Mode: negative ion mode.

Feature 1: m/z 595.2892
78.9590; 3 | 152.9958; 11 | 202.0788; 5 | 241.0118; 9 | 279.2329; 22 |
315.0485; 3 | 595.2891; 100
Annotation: Level 3: LPI 18:2 | C27H49O12P | [M-H]-.
Peaks: m/z 78.9590 O3P- | m/z 152.9958 C3H6O5P- | m/z 241.0118 C6H10O8P- | m/z 279.2329 C18H31O2- | m/z 315.0485 C9H16O10P- | m/z 595.2891 C27H48O12P- (precursor)

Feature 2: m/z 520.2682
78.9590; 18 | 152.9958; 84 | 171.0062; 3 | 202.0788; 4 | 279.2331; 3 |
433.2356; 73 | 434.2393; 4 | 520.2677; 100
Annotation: Ion C24H43NO9P-, likely [M-H]- of C24H44NO9P; structure open. Likely class: Glycerophospholipids.
Peaks: m/z 78.9590 O3P- | m/z 152.9958 C3H6O5P- | m/z 433.2356 C21H38O7P- | m/z 520.2677 C24H43NO9P- (precursor)

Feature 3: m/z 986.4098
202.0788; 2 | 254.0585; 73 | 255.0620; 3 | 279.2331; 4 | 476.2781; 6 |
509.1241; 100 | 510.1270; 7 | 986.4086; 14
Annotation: Unknown.

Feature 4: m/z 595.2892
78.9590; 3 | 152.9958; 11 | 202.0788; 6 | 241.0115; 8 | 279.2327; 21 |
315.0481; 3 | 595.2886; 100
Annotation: Lipid: LPI 18:2 (C27H49O12P, [M-H]-).
Peaks: m/z 78.9590 O3P- | m/z 152.9958 C3H6O5P- | m/z 241.0115 C6H10O8P- | m/z 279.2327 C18H31O2- | m/z 315.0481 C9H16O10P- | m/z 595.2886 C27H48O12P- (precursor)

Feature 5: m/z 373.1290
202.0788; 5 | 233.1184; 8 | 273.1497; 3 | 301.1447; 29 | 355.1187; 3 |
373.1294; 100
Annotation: Ion C20H21O7-, likely [M-H]- of C20H22O7; structure open.
Peaks: m/z 233.1184 C14H17O3- | m/z 273.1497 C17H21O3- | m/z 301.1447 C18H21O4- | m/z 355.1187 C20H19O6- | m/z 373.1294 C20H21O7- (precursor)
Structure candidates for C20H22O7 [M-H]-, most likely first: Tinosporide, CC12CC(c3ccoc3)OC(=O)C1CCC1(C)C2C2OC(=O)C1(O)C1OC21: 0.29 | CC1CC(=O)C23COC4OC(C5=CC(=O)OC5=O)CC14C2CCCC31CO1: 0.09 | something else: 0.62

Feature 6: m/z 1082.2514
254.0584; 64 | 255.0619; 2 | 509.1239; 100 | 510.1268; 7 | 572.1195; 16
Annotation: No confident match or formula.

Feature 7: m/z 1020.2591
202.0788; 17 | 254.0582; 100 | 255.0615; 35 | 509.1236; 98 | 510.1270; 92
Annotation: Not annotated.

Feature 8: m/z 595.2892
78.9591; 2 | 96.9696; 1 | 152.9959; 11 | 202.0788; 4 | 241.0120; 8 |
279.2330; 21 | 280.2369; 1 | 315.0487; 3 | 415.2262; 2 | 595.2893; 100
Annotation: LPI 18:2, C27H49O12P, [M-H]-; lysophosphatidylinositol by its class-specific fragments.
Peaks: m/z 78.9591 O3P- | m/z 96.9696 H2O4P- | m/z 152.9959 C3H6O5P- | m/z 241.0120 C6H10O8P- | m/z 279.2330 C18H31O2- | m/z 315.0487 C9H16O10P- | m/z 415.2262 C21H36O6P- | m/z 595.2893 C27H48O12P- (precursor)

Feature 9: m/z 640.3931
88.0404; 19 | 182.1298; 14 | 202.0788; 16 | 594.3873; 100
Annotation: Ion formula C31H54N5O9-; adduct and structure open. Likely class: Peptidomimetics.
Peaks: m/z 88.0404 C3H6NO2- | m/z 182.1298 C9H16N3O- | m/z 594.3873 C30H52N5O7-

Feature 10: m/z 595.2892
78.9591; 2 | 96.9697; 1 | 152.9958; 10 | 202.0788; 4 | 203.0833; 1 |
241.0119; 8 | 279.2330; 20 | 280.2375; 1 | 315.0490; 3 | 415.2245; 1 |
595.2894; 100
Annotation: [M-H]- of LPI 18:2, C27H49O12P (rule-based lipid annotation).
Peaks: m/z 78.9591 O3P- | m/z 152.9958 C3H6O5P- | m/z 241.0119 C6H10O8P- | m/z 279.2330 C18H31O2- | m/z 315.0490 C9H16O10P- | m/z 415.2245 C21H36O6P- | m/z 595.2894 C27H48O12P- (precursor)

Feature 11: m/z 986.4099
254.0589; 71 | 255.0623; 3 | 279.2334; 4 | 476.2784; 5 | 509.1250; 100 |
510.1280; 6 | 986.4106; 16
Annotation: No annotation.

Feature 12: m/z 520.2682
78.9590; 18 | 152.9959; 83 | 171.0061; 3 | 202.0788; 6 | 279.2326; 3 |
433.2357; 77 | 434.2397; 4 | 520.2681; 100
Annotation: Ion C24H43NO9P-, likely [M-H]- of C24H44NO9P; structure open. Likely class: Glycerophospholipids.
Peaks: m/z 78.9590 O3P- | m/z 152.9959 C3H6O5P- | m/z 171.0061 C3H8O6P- | m/z 433.2357 C21H38O7P- | m/z 520.2681 C24H43NO9P- (precursor)
